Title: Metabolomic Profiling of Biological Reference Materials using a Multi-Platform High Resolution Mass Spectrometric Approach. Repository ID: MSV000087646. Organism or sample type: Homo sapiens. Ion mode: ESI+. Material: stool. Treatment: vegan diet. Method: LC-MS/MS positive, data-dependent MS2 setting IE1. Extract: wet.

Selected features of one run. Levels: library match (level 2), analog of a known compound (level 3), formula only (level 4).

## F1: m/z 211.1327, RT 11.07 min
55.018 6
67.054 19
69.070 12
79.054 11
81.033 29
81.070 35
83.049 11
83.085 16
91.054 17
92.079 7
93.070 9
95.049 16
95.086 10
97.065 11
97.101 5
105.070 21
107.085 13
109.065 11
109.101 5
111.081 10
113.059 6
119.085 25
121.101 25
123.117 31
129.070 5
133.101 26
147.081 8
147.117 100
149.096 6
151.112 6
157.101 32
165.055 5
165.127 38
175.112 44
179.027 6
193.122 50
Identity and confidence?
Ion formula C12H19O3+; adduct and structure open. Confidence 1.00.
Peaks:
  193.122 C12H17O2+ loss of H2O
  175.112 C12H15O+ loss of 2 H2O
  165.127 C11H17O+ loss of CH2O2
  157.101 C12H13+ loss of 3 H2O
  151.112 C10H15O+ loss of C2H4O2
  149.096 C10H13O+ loss of C2H6O2
  147.117 C11H15+ loss of CH2O2 + H2O
  147.081 C10H11O+ loss of C2H8O2
  133.101 C10H13+ loss of C2H6O3
  129.070 C10H9+ loss of C2H10O3
  123.117 C9H15+ loss of C3H4O3
  121.101 C9H13+ loss of C3H6O3
  119.085 C9H11+ loss of C3H8O3
  113.059 C6H9O2+ loss of C6H10O
  111.081 C7H11O+
  109.101 C8H13+
  109.065 C7H9O+
  107.085 C8H11+
  105.070 C8H9+
  97.101 C7H13+
  97.065 C6H9O+
  95.086 C7H11+
  95.049 C6H7O+
  93.070 C7H9+
  91.054 C7H7+
  83.085 C6H11+
  83.049 C5H7O+
  81.070 C6H9+
  81.033 C5H5O+
  79.054 C6H7+
  69.070 C5H9+
  67.054 C5H7+
  55.018 C3H3O+

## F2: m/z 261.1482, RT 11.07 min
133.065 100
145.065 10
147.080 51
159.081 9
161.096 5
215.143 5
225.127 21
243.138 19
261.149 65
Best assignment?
Ion formula C16H21O3+; adduct and structure open. Confidence 0.99.
Peaks:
  261.149 C16H21O3+ precursor
  243.138 C16H19O2+ loss of H2O
  225.127 C16H17O+ loss of 2 H2O
  215.143 C15H19O+ loss of CH2O2
  161.096 C11H13O+
  159.081 C11H11O+
  147.080 C10H11O+
  145.065 C10H9O+
  133.065 C9H9O+

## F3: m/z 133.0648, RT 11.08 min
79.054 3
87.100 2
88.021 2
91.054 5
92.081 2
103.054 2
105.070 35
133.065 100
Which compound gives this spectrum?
Ion formula C9H9O+; adduct and structure open. Confidence 1.00.
Peaks:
  133.065 C9H9O+ precursor
  105.070 C8H9+ loss of CO
  103.054 C8H7+ loss of CH2O
  91.054 C7H7+ loss of C2H2O
  79.054 C6H7+ loss of C3H2O

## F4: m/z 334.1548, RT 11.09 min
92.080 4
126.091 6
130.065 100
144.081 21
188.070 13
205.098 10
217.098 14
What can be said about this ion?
C20H19N3O2, [M+H]+, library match (level 2). SMILES O=C(O)C(Cc1c[nH]c2ccccc12)NCc1c[nH]c2ccccc12.
Peaks:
  217.098 C12H13N2O2+
  205.098 C11H13N2O2+
  188.070 C11H10NO2+
  144.081 C10H10N+
  130.065 C9H8N+ indolylmethyl (quinolinium)

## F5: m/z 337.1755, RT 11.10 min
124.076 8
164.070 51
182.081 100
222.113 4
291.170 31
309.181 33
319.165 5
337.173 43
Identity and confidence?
Ion formula C17H25N2O5+; adduct and structure open. Confidence 0.92.
Peaks:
  337.173 C17H25N2O5+ precursor
  319.165 C17H23N2O4+ loss of H2O
  309.181 C16H25N2O4+ loss of CO
  291.170 C16H23N2O3+ loss of CH2O2
  222.113 C12H16NO3+
  182.081 C9H12NO3+
  164.070 C9H10NO2+
  124.076 C7H10NO+

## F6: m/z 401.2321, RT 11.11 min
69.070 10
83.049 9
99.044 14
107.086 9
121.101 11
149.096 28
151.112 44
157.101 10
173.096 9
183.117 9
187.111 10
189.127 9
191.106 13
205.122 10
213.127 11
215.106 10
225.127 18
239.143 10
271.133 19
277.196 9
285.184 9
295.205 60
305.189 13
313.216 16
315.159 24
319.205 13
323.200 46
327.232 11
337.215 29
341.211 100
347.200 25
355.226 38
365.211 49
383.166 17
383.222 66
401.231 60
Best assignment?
Ion formula C24H33O5+; adduct and structure open. Confidence 1.00.
Peaks:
  401.231 C24H33O5+ precursor
  383.222 C24H31O4+ loss of H2O
  365.211 C24H29O3+ loss of 2 H2O
  355.226 C23H31O3+ loss of CH2O2
  347.200 C24H27O2+ loss of 3 H2O
  341.211 C22H29O3+ loss of C2H4O2
  327.232 C22H31O2+ loss of C2H2O3
  323.200 C22H27O2+ loss of C2H6O3
  319.205 C23H27O+ loss of CH6O4
  315.159 C19H23O4+ loss of C5H10O
  313.216 C21H29O2+ loss of C3H4O3
  305.189 C22H25O+ loss of C2H8O4
  295.205 C21H27O+
  285.184 C19H25O2+
  277.196 C21H25+
  271.133 C17H19O3+
  239.143 C17H19O+
  225.127 C16H17O+
  215.106 C14H15O2+
  213.127 C15H17O+
  205.122 C13H17O2+
  191.106 C12H15O2+
  189.127 C13H17O+
  187.111 C13H15O+
  183.117 C14H15+
  173.096 C12H13O+
  157.101 C12H13+
  151.112 C10H15O+
  149.096 C10H13O+
  121.101 C9H13+
  107.086 C8H11+
  99.044 C5H7O2+
  83.049 C5H7O+
  69.070 C5H9+

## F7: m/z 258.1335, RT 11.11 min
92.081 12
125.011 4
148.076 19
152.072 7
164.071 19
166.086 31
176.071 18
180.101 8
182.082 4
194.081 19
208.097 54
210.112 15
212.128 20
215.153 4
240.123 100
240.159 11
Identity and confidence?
C12H20NO5+; most likely C12H19NO5 as [M+H]+. No structure assigned. Confidence 0.96.
Peaks:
  240.123 C12H18NO4+ loss of H2O
  212.128 C11H18NO3+ loss of CH2O2
  210.112 C11H16NO3+ loss of CH4O2
  208.097 C11H14NO3+ loss of CH6O2
  194.081 C10H12NO3+ loss of C2H8O2
  182.082 C9H12NO3+ loss of C3H8O2
  180.101 C10H14NO2+ loss of C2H6O3
  176.071 C10H10NO2+ loss of C2H10O3
  166.086 C9H12NO2+ loss of C3H8O3
  164.071 C9H10NO2+ loss of C3H10O3
  148.076 C9H10NO+

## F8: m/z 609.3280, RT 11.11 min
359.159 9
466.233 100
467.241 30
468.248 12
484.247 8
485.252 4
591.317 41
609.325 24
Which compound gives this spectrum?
C33H45N4O7+; most likely C33H44N4O7 as [M+H]+. No structure assigned. Confidence 0.98.
Peaks:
  609.325 C33H45N4O7+ precursor
  591.317 C33H43N4O6+ loss of H2O
  484.247 C31H34NO4+
  468.248 C26H34N3O5+
  466.233 C26H32N3O5+
